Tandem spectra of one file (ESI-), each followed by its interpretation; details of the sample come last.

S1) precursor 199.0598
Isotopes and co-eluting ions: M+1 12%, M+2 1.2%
56.9911 (4), 59.0123 (67, C2H3O2-), 63.9923 (4), 69.0329 (24, C4H5O-), 81.0326 (4, C5H5O-), 85.0279 (29, C4H5O2-), 89.8639 (4), 95.0487 (8, C6H7O-), 111.0071 (20, C5H3O3- loss of C4H8O2), 111.0800 (100, C7H11O- loss of C2O4), 155.0700 (52, C8H11O3- loss of CO2), 199.0595 (82, precursor)
Annotation: Ion formula probably C9H11O5-. Estimated probability 0.50. Eluted at 163 s. Energy setting: 30.

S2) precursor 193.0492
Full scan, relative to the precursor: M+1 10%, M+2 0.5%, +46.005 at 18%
83.0121 (3, C4H3O2-), 89.9141 (1), 90.9317 (1), 97.0276 (1, C5H5O2- loss of C5H4O2), 100.1023 (1), 149.0589 (4, C9H9O2- loss of CO2), 151.0380 (1, C8H7O3- loss of C2H2O), 165.0546 (2, C9H9O3- loss of CO), 175.0377 (5, C10H7O3- loss of H2O), 193.0491 (100, precursor)
Annotation: Likely formula C10H10O4 ([M-H]-, ion C10H9O4-). Estimated probability 0.79. Eluted at 163 s. Energy setting: 30.

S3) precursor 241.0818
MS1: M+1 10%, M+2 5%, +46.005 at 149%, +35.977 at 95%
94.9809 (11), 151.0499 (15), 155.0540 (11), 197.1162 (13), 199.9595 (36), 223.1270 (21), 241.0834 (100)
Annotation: Not annotated. Eluted at 163 s. Energy setting: 30.

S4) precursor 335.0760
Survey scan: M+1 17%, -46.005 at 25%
93.0329 (5, C6H5O-), 135.0432 (19, C8H7O2-), 161.0227 (100, C9H5O3-), 173.0441 (10, C7H9O5-), 179.0334 (15, C9H7O4-), 198.9887 (3), 255.0507 (3), 335.0759 (59, precursor)
Annotation: Ion formula probably C16H15O8-. Estimated probability 0.87. Eluted at 165 s. Energy setting: 30.

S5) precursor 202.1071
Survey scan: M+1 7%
116.0707 (4, C5H10NO2- loss of C4H6O2), 130.0854 (14, C6H12NO2- loss of C3H4O2), 139.1597 (4), 156.9381 (4), 158.1174 (19, C8H16NO2- loss of CO2), 202.1070 (100, precursor)
Annotation: Likely formula C9H17NO4 ([M-H]-, ion C9H16NO4-). Likely class: Carboxylic acids and derivatives. Estimated probability 0.96. Eluted at 165 s. Energy setting: 30.

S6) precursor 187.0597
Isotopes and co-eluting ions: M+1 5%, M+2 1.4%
78.0802 (10), 99.0799 (80, C6H11O- loss of C2O4), 99.9243 (16), 110.0351 (8), 125.0592 (97, C7H9O2- loss of CH2O3), 125.0958 (16), 143.0695 (100, C7H11O3- loss of CO2), 151.0386 (11, C8H7O3- loss of 2 H2O), 169.0491 (37, C8H9O4- loss of H2O), 187.0597 (81, precursor)
Annotation: Likely formula C8H12O5 ([M-H]-, ion C8H11O5-). Estimated probability 0.72. Eluted at 166 s. Energy setting: 30.

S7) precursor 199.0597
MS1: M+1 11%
50.9081 (7), 59.0122 (75, C2H3O2-), 62.9608 (7), 69.0331 (36, C4H5O-), 85.0281 (30, C4H5O2-), 95.0486 (8, C6H7O-), 104.9069 (8), 111.0067 (12, C5H3O3- loss of C4H8O2), 111.0800 (100, C7H11O- loss of C2O4), 139.0393 (8, C7H7O3- loss of C2H4O2), 155.0695 (62, C8H11O3- loss of CO2), 196.9553 (7), 199.0595 (96, precursor)
Annotation: Ion formula probably C9H11O5-. Estimated probability 0.50. Eluted at 166 s. Energy setting: 30.

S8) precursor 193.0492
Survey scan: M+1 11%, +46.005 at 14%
83.0121 (3, C4H3O2-), 97.0280 (1, C5H5O2- loss of C5H4O2), 113.0621 (1), 137.0590 (1, C8H9O2- loss of C2O2), 149.0588 (2, C9H9O2- loss of CO2), 151.0387 (1, C8H7O3- loss of C2H2O), 165.0543 (3, C9H9O3- loss of CO), 175.0383 (4, C10H7O3- loss of H2O), 193.0491 (100, precursor)
Annotation: Likely formula C10H10O4 ([M-H]-, ion C10H9O4-). Estimated probability 0.80. Eluted at 166 s. Energy setting: 30.

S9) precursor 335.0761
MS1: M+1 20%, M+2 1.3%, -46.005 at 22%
93.0328 (3), 135.0435 (17, C8H7O2-), 137.0230 (3), 161.0228 (100, C9H5O3-), 173.0437 (10, C7H9O5-), 179.0334 (14, C9H7O4-), 198.9666 (3), 198.9868 (3), 335.0754 (82, precursor)
Annotation: Ion formula probably C16H15O8-. Estimated probability 0.87. Eluted at 168 s. Energy setting: 30.

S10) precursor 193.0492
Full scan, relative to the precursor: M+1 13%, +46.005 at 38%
50.9200 (1), 69.9196 (1), 83.0122 (2, C4H3O2-), 90.9320 (1), 165.0546 (1, C9H9O3- loss of CO), 175.0383 (4, C10H7O3- loss of H2O), 193.0492 (100, precursor)
Annotation: Likely formula C10H10O4 ([M-H]-, ion C10H9O4-). Estimated probability 0.71. Eluted at 170 s. Energy setting: 30.

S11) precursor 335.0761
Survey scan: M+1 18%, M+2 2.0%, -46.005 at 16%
93.0330 (2), 135.0434 (20, C8H7O2-), 161.0229 (100, C9H5O3-), 173.0439 (9, C7H9O5-), 179.0332 (14, C9H7O4-), 335.0757 (58, precursor)
Annotation: Ion formula probably C16H15O8-. Estimated probability 0.87. Eluted at 172 s. Energy setting: 30.

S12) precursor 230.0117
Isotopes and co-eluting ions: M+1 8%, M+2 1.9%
64.0596 (2), 79.9556 (3), 82.0282 (2), 90.9178 (2), 96.0440 (12, C5H6NO-), 108.0437 (12, C6H6NO-), 114.0002 (35, C4H4NOS-), 142.0316 (78, C6H8NOS- loss of C2O4), 150.0543 (48, C8H8NO2- loss of SO3), 186.0216 (33, C7H8NO3S- loss of CO2), 219.8928 (2), 230.0117 (100, precursor)
Annotation: Likely formula C8H9NO5S ([M-H]-, ion C8H8NO5S-). Estimated probability 1.00. Eluted at 173 s. Energy setting: 30.
Candidates for C8H9NO5S [M-H]-, with the chance of each: Paracetamol sulfate, CC(=O)Nc1ccc(OS(=O)(=O)O)cc1 (0.30); O=C(O)C1CSC2(C(=O)O)CCC(=O)N12 (0.04); something else (0.66)

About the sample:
Organism or sample type: Homo sapiens
Acquired on: Thermo Q Exactive Plus Orbitrap
Method: HILIC, negative mode
Time: time point 8
Material: jejunum lumen supernatant
Sample: factor: Time point 8
Data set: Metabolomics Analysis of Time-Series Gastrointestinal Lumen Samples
